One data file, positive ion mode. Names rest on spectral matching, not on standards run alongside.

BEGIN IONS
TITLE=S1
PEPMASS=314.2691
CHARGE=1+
95.0492 4 C6H7O+
107.0855 3
109.0652 5 C7H9O+
111.0440 4
128.1435 100 C8H18N+
159.0802 3
168.1385 7 C10H18NO+
173.0960 4
186.1490 15 C10H20NO2+
191.1064 5
201.0911 4
205.1225 4
219.1021 9
219.1371 3
233.1182 5
233.1539 4
237.1122 6
247.0965 5
251.1277 8
261.1152 4
261.1487 8
265.1071 5
279.1230 10
279.1594 11
297.1335 12
297.1696 7
END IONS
Composition C18H36NO3+; not identified further. tR 396 s.

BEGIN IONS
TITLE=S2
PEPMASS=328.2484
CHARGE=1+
81.0700 9
84.0445 4
88.0394 3
95.0856 24
98.0601 7
98.0964 16
99.0804 6
112.1121 6 C7H14N+
116.1070 6 C6H14NO+
123.0804 24 C8H11O+
135.1168 4 C10H15+
140.1070 50 C8H14NO+
141.0910 30
158.1176 100 C8H16NO2+
176.1281 48 C8H18NO3+
310.2377 4 C18H32NO3+
311.2216 12
328.2484 96 C18H34NO4+ (precursor)
END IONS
C18H33NO4, [M+H]+: C(C)(C)CC1NC(=O)CCCCCCCC(C)OC(=O)CC1O or an isomer (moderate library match). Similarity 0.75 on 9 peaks. tR 397 s.

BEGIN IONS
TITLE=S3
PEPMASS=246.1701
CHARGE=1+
91.0544 5 C7H7+
93.0700 11 C7H9+
95.0492 14 C6H7O+
99.0441 14 C5H7O2+
107.0856 4 C8H11+
119.0857 3
133.1013 38 C10H13+
137.0962 7 C9H13O+
147.1168 4 C11H15+
151.1119 51 C10H15O+
165.1277 7 C11H17O+
179.1068 100 C11H15O2+
193.1222 10 C12H17O2+
197.1173 16 C11H17O3+
211.1330 44 C12H19O3+
229.1440 9 C12H21O4+
END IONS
Composition C12H24NO4+; not identified further. tR 397 s.

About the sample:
Mass spectrometer: Q Exactive
Preparation in this study: Dissolved organic matter, solid-phase extracted (PPL); LC-MS/MS on Q Exactive, positive mode.
Material: dissolved organic matter
Method: Q Exactive, positive mode, MS2
Project: DOM Interlab-LCMS Lab1
Tags: DOM, Interlab compariso
MassIVE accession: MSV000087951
